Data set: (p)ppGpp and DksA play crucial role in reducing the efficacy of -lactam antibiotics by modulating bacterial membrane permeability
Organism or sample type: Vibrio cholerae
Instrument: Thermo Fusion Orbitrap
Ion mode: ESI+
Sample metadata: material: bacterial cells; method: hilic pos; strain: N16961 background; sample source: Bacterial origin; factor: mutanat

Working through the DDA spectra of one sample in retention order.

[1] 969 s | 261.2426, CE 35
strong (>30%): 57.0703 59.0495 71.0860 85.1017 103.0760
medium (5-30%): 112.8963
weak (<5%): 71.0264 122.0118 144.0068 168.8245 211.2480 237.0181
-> C15H33O3+; most likely C15H32O3 as [M+H]+. No structure assigned. Class: Organooxygen compounds. Confidence 0.97.
Peak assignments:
57.0703: C4H9+
59.0495: C3H7O+
71.0860: C5H11+
85.1017: C6H13+
103.0760: C5H11O2+
Structure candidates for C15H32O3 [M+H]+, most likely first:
1-[2-(2-methoxyethoxy)ethoxy]decane, CCCCCCCCCCOCCOCCOC, p=0.45
other, p=0.55

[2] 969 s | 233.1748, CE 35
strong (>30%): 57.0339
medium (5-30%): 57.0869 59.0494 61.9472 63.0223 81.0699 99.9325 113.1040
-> Ion formula C12H25O4+; adduct and structure open. Confidence 0.98.
Peak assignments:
57.0339: C3H5O+
59.0494: C3H7O+
63.0223: C5H3+
81.0699: C6H9+
Structure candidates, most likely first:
C=CCOCC(C)OCC(C)OCC(C)O as [M+H]+, p=0.05
Tetrapropylene glycol, CC(O)COC(C)COC(C)COC(C)CO as [M+H-H2O]+, p=0.05
other, p=0.90

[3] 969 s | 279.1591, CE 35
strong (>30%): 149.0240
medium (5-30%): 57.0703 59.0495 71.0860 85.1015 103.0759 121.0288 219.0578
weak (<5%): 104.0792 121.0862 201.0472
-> Ion C16H23O4+; neutral C16H22O4, RDBE 6; structure open.
Peak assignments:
57.0703: C4H9+
59.0495: C3H7O+
71.0860: C5H11+
85.1015: C6H13+
103.0759: C5H11O2+
121.0288: C7H5O2+
121.0862: C5H13O3+
149.0240: C8H5O3+

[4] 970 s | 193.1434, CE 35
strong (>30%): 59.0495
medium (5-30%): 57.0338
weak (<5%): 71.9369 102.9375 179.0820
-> Ion formula C9H21O4+; adduct and structure open. Confidence 0.98.
Peak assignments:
57.0338: C3H5O+
59.0495: C3H7O+
Structure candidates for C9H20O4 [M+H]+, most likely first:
2-[2-(2-hydroxypropoxy)propoxy]propan-1-ol, CC(O)COC(C)COC(C)CO, p=0.30
CC(CO)OCCCOCCCO (in silico), p=0.03
other, p=0.67

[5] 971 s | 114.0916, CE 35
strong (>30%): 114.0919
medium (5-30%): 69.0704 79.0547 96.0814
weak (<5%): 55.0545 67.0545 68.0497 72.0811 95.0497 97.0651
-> Ion formula C6H12NO+; adduct and structure open. Confidence 1.00.
Peak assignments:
55.0545: C4H7+ (loss of C2H5NO)
67.0545: C5H7+ (loss of CH5NO)
68.0497: C4H6N+ (loss of C2H6O)
69.0704: C5H9+ (loss of CH3NO)
72.0811: C4H10N+ (loss of C2H2O)
79.0547: C6H7+ (loss of H2O + NH3)
96.0814: C6H10N+ (loss of H2O)
97.0651: C6H9O+ (loss of NH3)
114.0919: C6H12NO+ precursor

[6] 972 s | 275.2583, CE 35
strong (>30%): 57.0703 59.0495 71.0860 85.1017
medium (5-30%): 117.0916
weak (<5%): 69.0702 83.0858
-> C16H35O3+; most likely C16H34O3 as [M+H]+. No structure assigned. Confidence 0.99.
Peak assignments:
57.0703: C4H9+
59.0495: C3H7O+
69.0702: C5H9+
71.0860: C5H11+
83.0858: C6H11+
85.1017: C6H13+
117.0916: C6H13O2+
Structure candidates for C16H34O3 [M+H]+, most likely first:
1-(1-decoxypropan-2-yloxy)propan-2-ol, CCCCCCCCCCOCC(C)OCC(C)O, p=0.11
CC(C)CCCC(C)CCOCC(C)OCC(C)O (in silico), p=0.08
other, p=0.81

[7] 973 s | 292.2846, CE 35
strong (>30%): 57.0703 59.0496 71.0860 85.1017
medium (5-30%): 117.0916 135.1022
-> C16H38NO3+; most likely C16H34O3 as [M+NH4]+. No structure assigned. Confidence 0.95.
Peak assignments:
57.0703: C4H9+
59.0496: C3H7O+
71.0860: C5H11+
85.1017: C6H13+
117.0916: C6H13O2+
135.1022: C6H15O3+

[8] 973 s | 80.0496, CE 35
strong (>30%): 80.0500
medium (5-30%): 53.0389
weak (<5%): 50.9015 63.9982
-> Ion formula C5H6N+; adduct and structure open. Confidence 0.99.
Peak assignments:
53.0389: C4H5+ (loss of HCN)
80.0500: C5H6N+ precursor

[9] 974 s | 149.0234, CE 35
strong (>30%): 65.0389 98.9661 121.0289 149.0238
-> Ion formula C8H5O3+; adduct and structure open. Confidence 0.99.
Peak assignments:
65.0389: C5H5+ (loss of C3O3)
121.0289: C7H5O2+ (loss of CO)
149.0238: C8H5O3+ precursor

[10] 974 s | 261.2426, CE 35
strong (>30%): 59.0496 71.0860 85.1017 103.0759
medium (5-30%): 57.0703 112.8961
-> C15H33O3+; most likely C15H32O3 as [M+H]+. No structure assigned. Class: Organooxygen compounds. Confidence 0.97.
Peak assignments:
57.0703: C4H9+
59.0496: C3H7O+
71.0860: C5H11+
85.1017: C6H13+
103.0759: C5H11O2+
Structure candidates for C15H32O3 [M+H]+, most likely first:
1-[2-(2-methoxyethoxy)ethoxy]decane, CCCCCCCCCCOCCOCCOC, p=0.45
other, p=0.55

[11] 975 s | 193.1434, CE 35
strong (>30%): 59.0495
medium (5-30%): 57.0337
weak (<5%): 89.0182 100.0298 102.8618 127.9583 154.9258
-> Ion formula C9H21O4+; adduct and structure open. Confidence 0.94.
Peak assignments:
57.0337: C3H5O+
59.0495: C3H7O+
Structure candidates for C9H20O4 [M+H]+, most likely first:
2-[2-(2-hydroxypropoxy)propoxy]propan-1-ol, CC(O)COC(C)COC(C)CO, p=0.26
CC(CO)OCCCOCCCO (in silico), p=0.04
CCOCCC(OCC)OCCO (in silico), p=0.03
other, p=0.67

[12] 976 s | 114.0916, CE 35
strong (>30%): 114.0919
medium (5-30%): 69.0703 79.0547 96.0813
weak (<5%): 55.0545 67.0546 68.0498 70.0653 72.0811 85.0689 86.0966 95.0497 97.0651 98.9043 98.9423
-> Ion formula C6H12NO+; adduct and structure open. Confidence 1.00.
Peak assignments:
55.0545: C4H7+ (loss of C2H5NO)
67.0546: C5H7+ (loss of CH5NO)
68.0498: C4H6N+ (loss of C2H6O)
69.0703: C5H9+ (loss of CH3NO)
70.0653: C4H8N+ (loss of C2H4O)
72.0811: C4H10N+ (loss of C2H2O)
79.0547: C6H7+ (loss of H2O + NH3)
86.0966: C5H12N+ (loss of CO)
96.0813: C6H10N+ (loss of H2O)
97.0651: C6H9O+ (loss of NH3)
114.0919: C6H12NO+ precursor
